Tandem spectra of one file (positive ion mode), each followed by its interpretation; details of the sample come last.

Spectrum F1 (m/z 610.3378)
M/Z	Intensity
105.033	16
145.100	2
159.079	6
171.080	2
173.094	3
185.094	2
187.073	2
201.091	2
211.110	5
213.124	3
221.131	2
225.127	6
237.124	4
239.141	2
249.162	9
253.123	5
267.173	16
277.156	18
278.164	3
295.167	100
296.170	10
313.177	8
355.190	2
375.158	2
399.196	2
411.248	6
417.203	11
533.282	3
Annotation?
C35H48NO8+; most likely C35H44O8 as [M+NH4]+. No structure assigned. Likely class: Prenol lipids. Elutes at 11.5 min.
Peak formulas, by exact mass: 105.033: C7H5O+; 211.110: C15H15O+; 225.127: C16H17O+; 253.123: C17H17O2+; 267.173: C19H23O+; 295.167: C20H23O2+; 417.203: C27H29O4+

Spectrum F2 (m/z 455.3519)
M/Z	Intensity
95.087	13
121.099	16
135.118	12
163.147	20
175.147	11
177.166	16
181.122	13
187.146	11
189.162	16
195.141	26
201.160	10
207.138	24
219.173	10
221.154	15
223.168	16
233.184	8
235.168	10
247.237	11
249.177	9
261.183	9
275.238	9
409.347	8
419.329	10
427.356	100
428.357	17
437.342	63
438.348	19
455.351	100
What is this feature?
Ion formula C30H47O3+; adduct and structure open. Elutes at 11.8 min.
Peak formulas, by exact mass: 135.118: C10H15+; 163.147: C12H19+; 175.147: C13H19+; 181.122: C11H17O2+; 189.162: C14H21+; 207.138: C13H19O2+; 219.173: C15H23O+; 221.154: C14H21O2+; 223.168: C14H23O2+; 235.168: C15H23O2+; 261.183: C17H25O2+; 275.238: C19H31O+; 409.347: C29H45O+ (CH2O2 lost); 419.329: C30H43O+ (2 H2O lost); 427.356: C29H47O2+ (CO lost); 437.342: C30H45O2+ (H2O lost); 455.351: C30H47O3+ precursor

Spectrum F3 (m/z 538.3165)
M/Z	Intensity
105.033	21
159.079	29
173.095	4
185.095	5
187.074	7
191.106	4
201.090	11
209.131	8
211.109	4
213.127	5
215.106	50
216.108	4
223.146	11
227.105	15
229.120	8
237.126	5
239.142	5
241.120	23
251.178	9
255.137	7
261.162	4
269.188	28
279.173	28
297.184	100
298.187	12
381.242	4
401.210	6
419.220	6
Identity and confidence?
C32H44NO6+; most likely C32H40O6 as [M+NH4]+. No structure assigned. Likely class: Prenol lipids. Elutes at 11.6 min.
Peak formulas, by exact mass: 105.033: C7H5O+; 159.079: C11H11O+; 185.095: C13H13O+; 191.106: C12H15O2+; 201.090: C13H13O2+; 209.131: C16H17+; 213.127: C15H17O+; 215.106: C14H15O2+; 227.105: C15H15O2+; 237.126: C17H17O+; 239.142: C17H19O+; 241.120: C16H17O2+; 251.178: C19H23+; 255.137: C17H19O2+; 269.188: C19H25O+; 279.173: C20H23O+; 297.184: C20H25O2+; 419.220: C27H31O4+

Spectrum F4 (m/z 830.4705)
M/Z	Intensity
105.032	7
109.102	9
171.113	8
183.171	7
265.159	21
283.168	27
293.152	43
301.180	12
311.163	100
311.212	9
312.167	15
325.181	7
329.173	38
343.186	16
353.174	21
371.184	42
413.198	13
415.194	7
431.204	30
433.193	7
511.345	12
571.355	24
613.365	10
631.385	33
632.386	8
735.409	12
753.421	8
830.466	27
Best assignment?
No confident match or formula. Elutes at 11.7 min.

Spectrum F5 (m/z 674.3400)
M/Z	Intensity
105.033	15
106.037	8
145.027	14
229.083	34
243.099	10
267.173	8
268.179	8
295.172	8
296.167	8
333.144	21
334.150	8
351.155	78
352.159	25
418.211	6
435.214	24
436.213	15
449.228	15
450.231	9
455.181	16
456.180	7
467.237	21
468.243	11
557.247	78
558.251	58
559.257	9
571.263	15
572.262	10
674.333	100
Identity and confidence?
Unassigned. Elutes at 11.5 min.

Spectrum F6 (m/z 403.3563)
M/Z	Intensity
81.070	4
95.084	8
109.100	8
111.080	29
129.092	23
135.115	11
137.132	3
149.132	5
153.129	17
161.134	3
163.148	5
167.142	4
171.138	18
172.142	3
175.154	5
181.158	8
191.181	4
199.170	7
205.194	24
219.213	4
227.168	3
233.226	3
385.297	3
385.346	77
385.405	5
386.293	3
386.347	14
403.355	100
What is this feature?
Ion formula C27H47O2+; adduct and structure open. Elutes at 12.1 min.
Peak formulas, by exact mass: 81.070: C6H9+; 111.080: C7H11O+; 129.092: C7H13O2+; 137.132: C10H17+; 149.132: C11H17+; 153.129: C10H17O+; 163.148: C12H19+; 167.142: C11H19O+; 171.138: C10H19O2+; 181.158: C12H21O+; 191.181: C14H23+; 199.170: C12H23O2+; 205.194: C15H25+; 385.346: C27H45O+ (H2O lost); 403.355: C27H47O2+ precursor

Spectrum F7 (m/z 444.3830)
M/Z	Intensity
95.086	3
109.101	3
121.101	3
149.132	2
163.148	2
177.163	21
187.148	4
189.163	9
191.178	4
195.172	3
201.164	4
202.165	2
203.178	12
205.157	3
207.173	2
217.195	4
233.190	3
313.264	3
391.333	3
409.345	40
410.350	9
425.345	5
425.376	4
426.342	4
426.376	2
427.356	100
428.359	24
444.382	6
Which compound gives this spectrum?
Ion formula C29H50NO2+; adduct and structure open. Elutes at 11.9 min.
Peak formulas, by exact mass: 177.163: C13H21+; 189.163: C14H21+; 203.178: C15H23+; 409.345: C29H45O+ (H2O + NH3 lost); 427.356: C29H47O2+ (NH3 lost); 444.382: C29H50NO2+ precursor

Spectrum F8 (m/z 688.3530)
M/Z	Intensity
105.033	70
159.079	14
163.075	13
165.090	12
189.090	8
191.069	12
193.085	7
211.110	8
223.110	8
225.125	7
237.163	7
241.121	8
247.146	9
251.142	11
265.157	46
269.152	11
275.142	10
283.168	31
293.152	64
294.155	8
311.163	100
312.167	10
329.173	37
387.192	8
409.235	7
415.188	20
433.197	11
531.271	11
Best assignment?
C40H50NO9+; most likely C40H46O9 as [M+NH4]+. No structure assigned. Likely class: Prenol lipids. Elutes at 11.4 min.
Peak formulas, by exact mass: 105.033: C7H5O+; 159.079: C11H11O+; 163.075: C10H11O2+; 165.090: C10H13O2+; 189.090: C12H13O2+; 191.069: C11H11O3+; 193.085: C11H13O3+; 211.110: C15H15O+; 237.163: C18H21+; 241.121: C16H17O2+; 247.146: C19H19+; 251.142: C18H19O+; 265.157: C19H21O+; 269.152: C18H21O2+; 275.142: C20H19O+; 283.168: C19H23O2+; 293.152: C20H21O2+; 311.163: C20H23O3+; 329.173: C20H25O4+; 387.192: C26H27O3+; 409.235: C26H33O4+; 415.188: C27H27O4+; 531.271: C33H39O6+
Chance of each structure for C40H46O9 [M+NH4]+: CC1=CC2C(=O)C3(C=C(C)C(OC(=O)c4ccccc4)C3(O)C1O)C(C)CC1(OC(=O)C(C)C(C)C)C2C1(C)COC(=O)c1ccccc1 (in silico) 7%; CC1=CC2C(=O)C3(C=C(C)C(OC(=O)C(C)C(C)C)C3(O)C1O)C(C)CC1(OC(=O)c3ccccc3)C2C1(C)COC(=O)c1ccccc1 6%; not listed 87%

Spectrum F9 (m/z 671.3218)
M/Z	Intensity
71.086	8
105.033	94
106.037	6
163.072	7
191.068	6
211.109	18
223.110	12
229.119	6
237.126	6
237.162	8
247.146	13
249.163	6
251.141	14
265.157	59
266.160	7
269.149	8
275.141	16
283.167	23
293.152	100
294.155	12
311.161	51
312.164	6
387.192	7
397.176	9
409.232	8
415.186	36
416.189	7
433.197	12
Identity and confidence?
Ion formula C40H47O9+; adduct and structure open. This ion alone may not settle the call. Elutes at 11.3 min.
Peak formulas, by exact mass: 71.086: C5H11+; 105.033: C7H5O+; 223.110: C16H15O+; 237.126: C17H17O+; 237.162: C18H21+; 249.163: C19H21+; 265.157: C19H21O+; 293.152: C20H21O2+

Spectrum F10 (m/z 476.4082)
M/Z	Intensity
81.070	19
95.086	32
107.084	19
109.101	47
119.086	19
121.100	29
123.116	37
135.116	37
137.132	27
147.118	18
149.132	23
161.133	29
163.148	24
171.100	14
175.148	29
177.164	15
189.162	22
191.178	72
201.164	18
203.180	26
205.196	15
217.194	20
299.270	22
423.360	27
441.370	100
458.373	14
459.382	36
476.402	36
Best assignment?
Ion formula C30H54NO3+; adduct and structure open. Elutes at 11.7 min.
Peak formulas, by exact mass: 81.070: C6H9+; 95.086: C7H11+; 109.101: C8H13+; 119.086: C9H11+; 121.100: C9H13+; 123.116: C9H15+; 135.116: C10H15+; 137.132: C10H17+; 149.132: C11H17+; 161.133: C12H17+; 163.148: C12H19+; 175.148: C13H19+; 177.164: C13H21+; 191.178: C14H23+; 201.164: C15H21+; 203.180: C15H23+; 205.196: C15H25+; 217.194: C16H25+; 423.360: C30H47O+ (2 H2O + NH3 lost); 441.370: C30H49O2+ (H2O + NH3 lost); 458.373: C30H50O3+•; 459.382: C30H51O3+ (NH3 lost)

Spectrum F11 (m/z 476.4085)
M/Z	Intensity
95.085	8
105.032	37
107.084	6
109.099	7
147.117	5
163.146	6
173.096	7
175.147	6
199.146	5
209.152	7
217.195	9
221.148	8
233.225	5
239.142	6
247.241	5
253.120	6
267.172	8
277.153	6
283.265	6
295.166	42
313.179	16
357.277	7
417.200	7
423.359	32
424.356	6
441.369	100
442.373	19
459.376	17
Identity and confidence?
C30H54NO3+; most likely C30H50O3 as [M+NH4]+. No structure assigned. Elutes at 11.4 min.
Peak formulas, by exact mass: 95.085: C7H11+; 105.032: C7H5O+; 147.117: C11H15+; 173.096: C12H13O+; 175.147: C13H19+; 217.195: C16H25+; 233.225: C17H29+; 239.142: C17H19O+; 247.241: C18H31+; 283.265: C18H35O2+; 424.356: C29H46NO+ (CH8O2 lost); 441.369: C30H49O2+ (H2O + NH3 lost)

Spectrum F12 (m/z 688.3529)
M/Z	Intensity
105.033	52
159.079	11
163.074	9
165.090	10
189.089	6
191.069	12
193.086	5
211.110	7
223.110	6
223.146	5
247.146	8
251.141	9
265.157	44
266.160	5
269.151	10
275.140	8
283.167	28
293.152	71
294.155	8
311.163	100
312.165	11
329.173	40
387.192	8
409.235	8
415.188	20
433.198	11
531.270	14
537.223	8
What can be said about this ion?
C40H50NO9+; most likely C40H46O9 as [M+NH4]+. No structure assigned. Likely class: Prenol lipids. Elutes at 11.3 min.
Peak formulas, by exact mass: 105.033: C7H5O+; 165.090: C10H13O2+; 191.069: C11H11O3+; 193.086: C11H13O3+; 211.110: C15H15O+; 247.146: C19H19+; 265.157: C19H21O+; 283.167: C19H23O2+; 293.152: C20H21O2+; 311.163: C20H23O3+; 329.173: C20H25O4+; 409.235: C26H33O4+; 415.188: C27H27O4+; 433.198: C27H29O5+
Chance of each structure for C40H46O9 [M+NH4]+: CC1=CC2C(=O)C3(C=C(C)C(OC(=O)c4ccccc4)C3(O)C1O)C(C)CC1(OC(=O)C(C)C(C)C)C2C1(C)COC(=O)c1ccccc1 (in silico) 7%; CC1=CC2C(=O)C3(C=C(C)C(OC(=O)C(C)C(C)C)C3(O)C1O)C(C)CC1(OC(=O)c3ccccc3)C2C1(C)COC(=O)c1ccccc1 6%; not listed 87%

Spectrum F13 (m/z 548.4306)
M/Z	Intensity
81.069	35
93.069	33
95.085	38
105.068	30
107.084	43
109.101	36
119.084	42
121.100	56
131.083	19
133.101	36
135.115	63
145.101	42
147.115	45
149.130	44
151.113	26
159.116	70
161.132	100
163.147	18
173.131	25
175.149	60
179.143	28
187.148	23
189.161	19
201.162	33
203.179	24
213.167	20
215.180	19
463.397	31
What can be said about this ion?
Ion formula C33H58NO5+; adduct and structure open. Likely class: Prenol lipids. Elutes at 11.7 min.
Peak formulas, by exact mass: 81.069: C6H9+; 93.069: C7H9+; 95.085: C7H11+; 107.084: C8H11+; 109.101: C8H13+; 119.084: C9H11+; 133.101: C10H13+; 145.101: C11H13+; 151.113: C10H15O+; 159.116: C12H15+; 161.132: C12H17+; 163.147: C12H19+; 175.149: C13H19+; 179.143: C12H19O+; 187.148: C14H19+; 201.162: C15H21+; 203.179: C15H23+; 215.180: C16H23+

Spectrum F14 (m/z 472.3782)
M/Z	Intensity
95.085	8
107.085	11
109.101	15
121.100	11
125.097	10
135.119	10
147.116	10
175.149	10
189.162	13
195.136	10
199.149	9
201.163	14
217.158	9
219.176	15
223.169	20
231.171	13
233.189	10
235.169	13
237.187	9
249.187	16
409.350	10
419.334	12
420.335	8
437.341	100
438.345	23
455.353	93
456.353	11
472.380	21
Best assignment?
C30H50NO3+; most likely C30H46O3 as [M+NH4]+. No structure assigned. Elutes at 12.0 min.
Peak formulas, by exact mass: 95.085: C7H11+; 107.085: C8H11+; 109.101: C8H13+; 121.100: C9H13+; 125.097: C8H13O+; 147.116: C11H15+; 175.149: C13H19+; 199.149: C15H19+; 201.163: C15H21+; 217.158: C15H21O+; 219.176: C15H23O+; 223.169: C14H23O2+; 233.189: C16H25O+; 235.169: C15H23O2+; 237.187: C15H25O2+; 249.187: C16H25O2+; 409.350: C29H45O+ (CH5NO2 lost); 437.341: C30H45O2+ (H2O + NH3 lost); 455.353: C30H47O3+ (NH3 lost); 472.380: C30H50NO3+ precursor

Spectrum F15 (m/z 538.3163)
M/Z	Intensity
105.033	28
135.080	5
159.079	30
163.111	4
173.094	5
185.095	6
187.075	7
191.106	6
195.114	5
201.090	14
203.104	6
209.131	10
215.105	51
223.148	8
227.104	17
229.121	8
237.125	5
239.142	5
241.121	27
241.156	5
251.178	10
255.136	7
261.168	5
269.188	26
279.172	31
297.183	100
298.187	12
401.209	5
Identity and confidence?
C32H44NO6+; most likely C32H40O6 as [M+NH4]+. No structure assigned. Likely class: Prenol lipids. Elutes at 11.5 min.
Peak formulas, by exact mass: 105.033: C7H5O+; 135.080: C9H11O+; 159.079: C11H11O+; 163.111: C11H15O+; 185.095: C13H13O+; 187.075: C12H11O2+; 191.106: C12H15O2+; 201.090: C13H13O2+; 209.131: C16H17+; 215.105: C14H15O2+; 223.148: C17H19+; 229.121: C15H17O2+; 239.142: C17H19O+; 241.121: C16H17O2+; 251.178: C19H23+; 255.136: C17H19O2+; 261.168: C13H25O5+; 269.188: C19H25O+; 297.183: C20H25O2+

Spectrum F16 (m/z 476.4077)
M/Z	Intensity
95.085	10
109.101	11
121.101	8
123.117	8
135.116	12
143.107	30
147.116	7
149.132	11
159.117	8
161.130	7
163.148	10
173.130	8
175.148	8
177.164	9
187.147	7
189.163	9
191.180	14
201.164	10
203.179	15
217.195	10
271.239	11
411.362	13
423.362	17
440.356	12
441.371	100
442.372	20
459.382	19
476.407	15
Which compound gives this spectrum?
Ion formula C30H54NO3+; adduct and structure open. Elutes at 11.9 min.
Peak formulas, by exact mass: 95.085: C7H11+; 109.101: C8H13+; 121.101: C9H13+; 123.117: C9H15+; 135.116: C10H15+; 143.107: C8H15O2+; 147.116: C11H15+; 149.132: C11H17+; 159.117: C12H15+; 163.148: C12H19+; 175.148: C13H19+; 177.164: C13H21+; 187.147: C14H19+; 189.163: C14H21+; 191.180: C14H23+; 201.164: C15H21+; 203.179: C15H23+; 217.195: C16H25+; 411.362: C29H47O+ (CH7NO2 lost); 423.362: C30H47O+ (2 H2O + NH3 lost); 441.371: C30H49O2+ (H2O + NH3 lost); 459.382: C30H51O3+ (NH3 lost); 476.407: C30H54NO3+ precursor

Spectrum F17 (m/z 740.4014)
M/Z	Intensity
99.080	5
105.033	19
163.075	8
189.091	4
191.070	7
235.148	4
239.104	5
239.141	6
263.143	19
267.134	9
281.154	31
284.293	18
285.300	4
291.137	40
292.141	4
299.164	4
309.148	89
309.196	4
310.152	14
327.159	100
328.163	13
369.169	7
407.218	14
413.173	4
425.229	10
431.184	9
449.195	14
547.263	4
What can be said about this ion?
C41H58NO11+; most likely C41H54O11 as [M+NH4]+. No structure assigned. Likely class: Prenol lipids. Elutes at 12.0 min.
Peak formulas, by exact mass: 99.080: C6H11O+; 105.033: C7H5O+; 163.075: C10H11O2+; 189.091: C12H13O2+; 191.070: C11H11O3+; 235.148: C18H19+; 239.141: C17H19O+; 263.143: C19H19O+; 281.154: C19H21O2+; 284.293: C18H38NO+; 291.137: C20H19O2+; 299.164: C19H23O3+; 309.148: C20H21O3+; 327.159: C20H23O4+; 369.169: C22H25O5+; 425.229: C26H33O5+; 431.184: C27H27O5+; 449.195: C27H29O6+

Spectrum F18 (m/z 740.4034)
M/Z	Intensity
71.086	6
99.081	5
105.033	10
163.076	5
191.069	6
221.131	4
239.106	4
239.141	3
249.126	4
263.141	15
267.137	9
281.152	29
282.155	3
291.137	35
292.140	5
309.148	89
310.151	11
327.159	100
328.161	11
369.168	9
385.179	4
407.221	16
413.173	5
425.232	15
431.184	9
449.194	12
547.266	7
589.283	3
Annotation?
C41H58NO11+; most likely C41H54O11 as [M+NH4]+. No structure assigned. Likely class: Prenol lipids. Elutes at 11.7 min.
Peak formulas, by exact mass: 71.086: C5H11+; 99.081: C6H11O+; 105.033: C7H5O+; 163.076: C10H11O2+; 191.069: C11H11O3+; 263.141: C19H19O+; 267.137: C18H19O2+; 281.152: C19H21O2+; 291.137: C20H19O2+; 309.148: C20H21O3+; 327.159: C20H23O4+; 369.168: C22H25O5+; 407.221: C26H31O4+; 425.232: C26H33O5+; 431.184: C27H27O5+; 449.194: C27H29O6+; 547.266: C33H39O7+

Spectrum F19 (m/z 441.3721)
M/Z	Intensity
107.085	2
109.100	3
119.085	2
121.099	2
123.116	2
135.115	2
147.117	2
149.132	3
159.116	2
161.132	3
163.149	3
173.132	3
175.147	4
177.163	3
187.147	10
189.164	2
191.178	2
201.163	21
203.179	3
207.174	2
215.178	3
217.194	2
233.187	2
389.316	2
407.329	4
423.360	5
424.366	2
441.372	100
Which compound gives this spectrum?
Ion formula C30H49O2+; adduct and structure open. Likely class: Prenol lipids. Elutes at 11.9 min.
Peak formulas, by exact mass: 107.085: C8H11+; 109.100: C8H13+; 119.085: C9H11+; 123.116: C9H15+; 147.117: C11H15+; 149.132: C11H17+; 159.116: C12H15+; 161.132: C12H17+; 163.149: C12H19+; 173.132: C13H17+; 175.147: C13H19+; 177.163: C13H21+; 187.147: C14H19+; 189.164: C14H21+; 191.178: C14H23+; 201.163: C15H21+; 203.179: C15H23+; 207.174: C14H23O+; 215.178: C16H23+; 217.194: C16H25+; 407.329: C29H43O+ (CH6O lost); 423.360: C30H47O+ (H2O lost); 441.372: C30H49O2+ precursor

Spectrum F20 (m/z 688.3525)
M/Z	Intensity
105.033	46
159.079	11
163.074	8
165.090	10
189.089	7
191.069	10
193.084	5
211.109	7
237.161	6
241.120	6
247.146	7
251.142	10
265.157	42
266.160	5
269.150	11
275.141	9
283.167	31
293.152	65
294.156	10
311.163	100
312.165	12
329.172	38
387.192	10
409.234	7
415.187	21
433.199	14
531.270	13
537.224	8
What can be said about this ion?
C40H50NO9+; most likely C40H46O9 as [M+NH4]+. No structure assigned. Likely class: Prenol lipids. Elutes at 11.4 min.
Peak formulas, by exact mass: 105.033: C7H5O+; 163.074: C10H11O2+; 165.090: C10H13O2+; 191.069: C11H11O3+; 251.142: C18H19O+; 265.157: C19H21O+; 275.141: C20H19O+; 283.167: C19H23O2+; 293.152: C20H21O2+; 311.163: C20H23O3+; 329.172: C20H25O4+; 409.234: C26H33O4+; 415.187: C27H27O4+; 433.199: C27H29O5+; 531.270: C33H39O6+
Chance of each structure for C40H46O9 [M+NH4]+: CC1=CC2C(=O)C3(C=C(C)C(OC(=O)c4ccccc4)C3(O)C1O)C(C)CC1(OC(=O)C(C)C(C)C)C2C1(C)COC(=O)c1ccccc1 (in silico) 7%; CC1=CC2C(=O)C3(C=C(C)C(OC(=O)C(C)C(C)C)C3(O)C1O)C(C)CC1(OC(=O)c3ccccc3)C2C1(C)COC(=O)c1ccccc1 6%; not listed 87%

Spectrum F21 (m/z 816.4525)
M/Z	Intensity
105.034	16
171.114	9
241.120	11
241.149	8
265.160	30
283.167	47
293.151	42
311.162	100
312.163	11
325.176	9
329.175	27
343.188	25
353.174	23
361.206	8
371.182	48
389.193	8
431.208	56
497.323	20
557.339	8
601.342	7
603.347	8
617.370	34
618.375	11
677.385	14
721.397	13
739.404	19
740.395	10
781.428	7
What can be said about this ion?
No confident match or formula. Elutes at 11.8 min.

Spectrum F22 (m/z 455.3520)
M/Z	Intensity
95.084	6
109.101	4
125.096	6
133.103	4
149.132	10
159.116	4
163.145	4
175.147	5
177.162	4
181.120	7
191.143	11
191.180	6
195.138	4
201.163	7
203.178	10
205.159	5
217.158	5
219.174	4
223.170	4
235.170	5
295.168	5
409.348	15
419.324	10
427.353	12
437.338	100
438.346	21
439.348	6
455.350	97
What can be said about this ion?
Ion formula C30H47O3+; adduct and structure open. Elutes at 11.7 min.
Peak formulas, by exact mass: 109.101: C8H13+; 125.096: C8H13O+; 149.132: C11H17+; 159.116: C12H15+; 175.147: C13H19+; 191.143: C13H19O+; 191.180: C14H23+; 195.138: C12H19O2+; 201.163: C15H21+; 203.178: C15H23+; 205.159: C14H21O+; 217.158: C15H21O+; 223.170: C14H23O2+; 235.170: C15H23O2+; 409.348: C29H45O+ (CH2O2 lost); 437.338: C30H45O2+ (H2O lost); 438.346: C30H46O2+•; 455.350: C30H47O3+ precursor

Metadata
Source: Euphorbia cyparissias
Instrument: Maxis II q-TOF
Preparation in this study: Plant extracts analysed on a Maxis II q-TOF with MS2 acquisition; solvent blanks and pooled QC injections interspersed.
Data set: Various plant parts
Keywords: Euphorbia, LC-MS
